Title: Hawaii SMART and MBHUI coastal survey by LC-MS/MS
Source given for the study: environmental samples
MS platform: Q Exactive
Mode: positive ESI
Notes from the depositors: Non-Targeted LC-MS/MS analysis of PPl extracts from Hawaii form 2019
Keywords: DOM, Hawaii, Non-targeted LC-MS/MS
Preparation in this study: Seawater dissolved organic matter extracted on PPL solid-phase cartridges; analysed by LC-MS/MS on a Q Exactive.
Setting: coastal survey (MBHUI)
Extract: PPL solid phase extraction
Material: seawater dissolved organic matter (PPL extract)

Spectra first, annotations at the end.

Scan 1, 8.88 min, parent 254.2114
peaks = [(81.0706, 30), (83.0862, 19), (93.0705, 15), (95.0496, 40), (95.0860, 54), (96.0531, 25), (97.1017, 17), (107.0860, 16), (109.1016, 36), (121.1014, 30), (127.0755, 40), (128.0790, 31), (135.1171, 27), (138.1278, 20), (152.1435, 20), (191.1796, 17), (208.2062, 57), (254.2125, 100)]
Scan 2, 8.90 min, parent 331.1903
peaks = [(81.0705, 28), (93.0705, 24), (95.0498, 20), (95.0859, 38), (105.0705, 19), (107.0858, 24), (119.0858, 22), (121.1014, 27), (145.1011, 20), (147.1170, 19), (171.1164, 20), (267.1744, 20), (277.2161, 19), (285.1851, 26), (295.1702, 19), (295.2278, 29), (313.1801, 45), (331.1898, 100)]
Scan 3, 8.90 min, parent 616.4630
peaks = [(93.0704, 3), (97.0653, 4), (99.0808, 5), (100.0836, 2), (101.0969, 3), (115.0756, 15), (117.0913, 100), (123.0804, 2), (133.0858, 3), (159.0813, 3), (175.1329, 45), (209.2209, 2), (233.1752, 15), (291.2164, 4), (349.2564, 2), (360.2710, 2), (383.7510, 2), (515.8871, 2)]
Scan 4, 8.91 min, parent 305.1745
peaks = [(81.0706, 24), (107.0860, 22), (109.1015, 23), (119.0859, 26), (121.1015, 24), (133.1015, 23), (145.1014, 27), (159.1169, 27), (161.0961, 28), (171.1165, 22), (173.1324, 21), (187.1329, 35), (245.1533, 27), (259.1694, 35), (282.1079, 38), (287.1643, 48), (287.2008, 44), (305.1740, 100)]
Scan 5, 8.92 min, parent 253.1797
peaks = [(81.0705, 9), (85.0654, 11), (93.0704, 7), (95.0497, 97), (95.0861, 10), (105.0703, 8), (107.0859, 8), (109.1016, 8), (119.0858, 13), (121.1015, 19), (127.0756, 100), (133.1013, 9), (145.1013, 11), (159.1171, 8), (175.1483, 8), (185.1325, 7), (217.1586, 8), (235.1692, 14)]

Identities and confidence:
1 (254.2114): The ion is C15H28NO2+.
Fragment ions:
- 81.0706 C6H9+
- 83.0862 C6H11+
- 93.0705 C7H9+
- 95.0496 C6H7O+
- 95.0860 C7H11+
- 97.1017 C7H13+
- 107.0860 C8H11+
- 109.1016 C8H13+
- 121.1014 C9H13+
- 127.0755 C7H11O2+
- 135.1171 C10H15+
- 138.1278 C9H16N+
- 152.1435 C10H18N+
- 191.1796 C14H23+ (CH5NO2 lost)
- 208.2062 C14H26N+ (CH2O2 lost)
- 254.2125 C15H28NO2+ (precursor)
2 (331.1903): The ion is C20H27O4+.
Fragment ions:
- 81.0705 C6H9+
- 93.0705 C7H9+
- 95.0498 C6H7O+
- 95.0859 C7H11+
- 105.0705 C8H9+
- 107.0858 C8H11+
- 119.0858 C9H11+
- 121.1014 C9H13+
- 145.1011 C11H13+
- 147.1170 C11H15+
- 171.1164 C13H15+
- 267.1744 C19H23O+ (CH2O2 + H2O lost)
- 285.1851 C19H25O2+ (CH2O2 lost)
- 295.1702 C20H23O2+ (2 H2O lost)
- 313.1801 C20H25O3+ (H2O lost)
- 331.1898 C20H27O4+ (precursor)
3 (616.4630): PPG (10), CC(O)COC(C)COC(C)COC(C)COC(C)COC(C)COC(C)COC(C)COC(C)COC(C)CO or a close isomer (C30H62O11, [M+NH4]+). Likely class: Organooxygen compounds.
Structure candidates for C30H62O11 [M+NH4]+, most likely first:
- PPG (10), CC(O)COC(C)COC(C)COC(C)COC(C)COC(C)COC(C)COC(C)COC(C)COC(C)CO, p=0.47
- CC(O)COC(C)COC(C)COC(C)COC(C)COCC(C)OCC(C)OCC(C)OCC(C)OCC(C)O, p=0.10
- not listed, p=0.43
Fragment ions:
- 97.0653 C6H9O+
- 99.0808 C6H11O+
- 115.0756 C6H11O2+
- 117.0913 C6H13O2+
- 175.1329 C9H19O3+
- 233.1752 C12H25O4+
4 (305.1745): The ion is C18H25O4+. Estimated probability 1.00.
Fragment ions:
- 81.0706 C6H9+
- 107.0860 C8H11+
- 109.1015 C8H13+
- 119.0859 C9H11+
- 121.1015 C9H13+
- 133.1015 C10H13+
- 145.1014 C11H13+
- 159.1169 C12H15+
- 161.0961 C11H13O+
- 171.1165 C13H15+
- 173.1324 C13H17+
- 187.1329 C10H19O3+
- 259.1694 C17H23O2+ (CH2O2 lost)
- 287.1643 C18H23O3+ (H2O lost)
- 305.1740 C18H25O4+ (precursor)
5 (253.1797): The ion is C15H25O3+. Estimated probability 1.00.
Fragment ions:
- 81.0705 C6H9+
- 85.0654 C5H9O+
- 93.0704 C7H9+
- 95.0497 C6H7O+
- 95.0861 C7H11+
- 105.0703 C8H9+
- 107.0859 C8H11+
- 109.1016 C8H13+
- 119.0858 C9H11+
- 121.1015 C9H13+
- 127.0756 C7H11O2+
- 133.1013 C10H13+
- 159.1171 C12H15+ (C3H10O3 lost)
- 175.1483 C13H19+ (C2H6O3 lost)
- 185.1325 C14H17+ (CH8O3 lost)
- 217.1586 C15H21O+ (2 H2O lost)
- 235.1692 C15H23O2+ (H2O lost)
